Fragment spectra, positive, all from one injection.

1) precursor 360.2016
m/z 128.071: 100 C6H10NO2+, 174.076: 92 C7H12NO4+, 156.065: 72 C7H10NO3+, 360.201: 36 C17H30NO7+ (precursor), 84.081: 20 C5H10N+, 86.096: 16 C5H12N+, 101.060: 12 C5H9O2+, 70.065: 9 C4H8N+, 100.076: 9 C5H10NO+, 126.091: 9 C7H12NO+, 60.045: 7 C2H6NO+, 342.228: 7, 72.081: 6 C4H10N+, 130.086: 6 C6H12NO2+, 244.155: 6 C12H22NO4+, 314.195: 6, 264.159: 5 C15H22NO3+ (loss of C2H8O4), 129.102: 5, 306.169: 4 C17H24NO4+ (loss of 3 H2O), 300.181: 4 C15H26NO5+ (loss of C2H4O2), 120.081: 4 C8H10N+.
ID: C17H30NO7+; most likely C17H29NO7 as [M+H]+. No structure assigned. Class: Carboxylic acids and derivatives. Elutes at 2.8 min.

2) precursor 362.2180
m/z 362.217: 100 C17H32NO7+ (precursor), 302.196: 41 C15H28NO5+ (loss of C2H4O2), 100.076: 23 C5H10NO+, 70.065: 21 C4H8N+, 326.197: 20 C17H28NO5+ (loss of 2 H2O), 308.185: 17 C17H26NO4+ (loss of 3 H2O), 140.070: 15 C7H10NO2+, 284.185: 15 C15H26NO4+ (loss of C2H6O3), 112.076: 14 C6H10NO+, 101.060: 14 C5H9O2+, 266.174: 12 C15H24NO3+ (loss of C2H8O4), 152.071: 12 C8H10NO2+, 84.081: 11 C5H10N+, 184.133: 11 C10H18NO2+, 169.133: 9, 344.205: 7, 86.096: 6 C5H12N+, 188.091: 6 C8H14NO4+, 72.081: 6 C4H10N+, 55.055: 6 C4H7+, 149.096: 5 C10H13O+, 344.243: 5.
ID: C17H32NO7+; most likely C17H31NO7 as [M+H]+. No structure assigned. Elutes at 2.7 min.

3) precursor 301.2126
m/z 84.081: 100 C5H10N+, 301.212: 51 C15H29N2O4+ (precursor), 129.102: 38 C6H13N2O+, 95.085: 36 C7H11+, 265.191: 29 C15H25N2O2+ (loss of 2 H2O), 109.101: 22 C8H13+, 137.096: 21 C9H13O+, 130.086: 18 C6H12NO2+, 155.107: 13 C9H15O2+, 283.202: 12 C15H27N2O3+ (loss of H2O), 67.055: 11 C5H7+, 86.096: 10 C5H12N+, 255.207: 10 C14H27N2O2+ (loss of CH2O2), 119.085: 9 C9H11+, 147.113: 8 C6H15N2O2+, 85.028: 8 C4H5O2+, 238.180: 8 C14H24NO2+ (loss of CH5NO2), 93.070: 7 C7H9+, 95.049: 5 C6H7O+, 256.191: 5 C14H26NO3+ (loss of CH3NO), 220.169: 5 C14H22NO+ (loss of CH7NO3), 71.049: 5 C4H7O+.
ID: C15H29N2O4+; most likely C15H28N2O4 as [M+H]+. No structure assigned. Class: Carboxylic acids and derivatives. Elutes at 2.7 min.
Ranked candidates for C15H28N2O4 [M+H]+: 6-amino-2-(4-oxononanoylamino)hexanoic acid, CCCCCC(=O)CCC(=O)NC(CCCCN)C(=O)O, p=0.11 | 6-amino-2-(8-oxononanoylamino)hexanoic acid, CC(=O)CCCCCCC(=O)NC(CCCCN)C(=O)O, p=0.10 | something else, p=0.79

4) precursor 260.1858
m/z 200.164: 100 C11H22NO2+ (loss of C2H4O2), 260.185: 64 C13H26NO4+ (precursor), 84.081: 30 C5H10N+, 182.154: 11 C11H20NO+ (loss of C2H6O3), 101.060: 10 C5H9O2+, 112.076: 9 C6H10NO+, 100.112: 8 C6H14N+, 100.076: 7 C5H10NO+, 86.097: 6 C5H12N+, 128.070: 6 C6H10NO2+, 147.112: 6, 129.102: 6, 130.086: 5 C6H12NO2+, 55.055: 5 C4H7+.
ID: The ion is C13H26NO4+. Elutes at 2.8 min.

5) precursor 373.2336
m/z 84.081: 100 C5H10N+, 373.233: 63 C18H33N2O6+ (precursor), 129.102: 42 C6H13N2O+, 337.212: 17 C18H29N2O4+ (loss of 2 H2O), 163.112: 13 C11H15O+, 86.096: 13 C5H12N+, 130.086: 13 C6H12NO2+, 147.113: 10 C6H15N2O2+, 111.044: 9 C6H7O2+, 355.222: 9 C18H31N2O5+ (loss of H2O), 173.096: 8 C12H13O+, 181.122: 8 C11H17O2+, 319.201: 8 C18H27N2O3+ (loss of 3 H2O), 191.107: 7 C12H15O2+, 145.101: 7 C11H13+, 70.065: 7 C4H8N+, 227.127: 6 C12H19O4+, 153.128: 6 C10H17O+, 327.228: 6 C17H31N2O4+ (loss of CH2O2), 135.117: 6 C10H15+, 107.049: 4 C7H7O+, 121.101: 4.
ID: C18H33N2O6+; most likely C18H32N2O6 as [M+H]+. No structure assigned. Elutes at 2.7 min.

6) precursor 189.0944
m/z 97.101: 100 C7H13+ (loss of C2H4O2S), 55.055: 83 C4H7+, 189.094: 74 C9H17O2S+ (precursor), 125.096: 35 C8H13O+ (loss of CH4OS), 69.070: 20 C5H9+, 161.099: 19 C8H17OS+ (loss of CO), 95.085: 18 C7H11+ (loss of C2H6O2S), 81.070: 16 C6H9+, 123.080: 12 C8H11O+ (loss of CH6OS), 79.054: 8 C6H7+, 61.011: 7 C2H5S+, 107.086: 7 C8H11+ (loss of CH6O2S), 67.055: 7 C5H7+, 55.018: 6 C3H3O+, 65.006: 6 CH5OS+.
ID: The ion is C9H17O2S+. Elutes at 2.7 min.
Ranked candidates for C9H18O3S [M+H-H2O]+: C[S+]([O-])CCCCCCCC(=O)O (in silico), p=0.22 | something else, p=0.78

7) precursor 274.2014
m/z 215.128: 100 C11H19O4+ (loss of C3H9N), 274.202: 37 C14H28NO4+ (precursor), 84.081: 11 C5H10N+, 125.096: 7 C8H13O+, 97.101: 6 C7H13+, 160.060: 5 C6H10NO4+.
ID: C14H28NO4+; most likely C14H28NO4 as [M]+. No structure assigned. Elutes at 2.8 min.
Ranked candidates for C14H28NO4 [M]+: 2-(8-carboxyoctanoyloxy)ethyl-trimethylazanium, C[N+](C)(C)CCOC(=O)CCCCCCCC(=O)O (in silico), p=0.21 | something else, p=0.79

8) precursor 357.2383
m/z 84.081: 100 C5H10N+, 130.086: 60 C6H12NO2+, 357.240: 47 C18H33N2O5+ (precursor), 129.102: 36 C6H13N2O+, 294.206: 33 C17H28NO3+ (loss of CH5NO2), 70.065: 21 C4H8N+, 86.096: 21 C5H12N+, 147.113: 12 C6H15N2O2+, 340.211: 10 C18H30NO5+ (loss of NH3), 72.081: 7 C4H10N+, 339.225: 7, 329.230: 7, 128.071: 6 C6H10NO2+.
ID: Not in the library, but it fragments like FA 8:2 amide of lysine offset by +88.0524 = +C4H8O2. 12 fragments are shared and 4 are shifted. Ion C18H33N2O5+, neutral C18H32N2O5. The link is tentative. Elutes at 2.7 min.

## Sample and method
Source given for the study: environmental samples
Mass spectrometer: Q Exactive
Sample: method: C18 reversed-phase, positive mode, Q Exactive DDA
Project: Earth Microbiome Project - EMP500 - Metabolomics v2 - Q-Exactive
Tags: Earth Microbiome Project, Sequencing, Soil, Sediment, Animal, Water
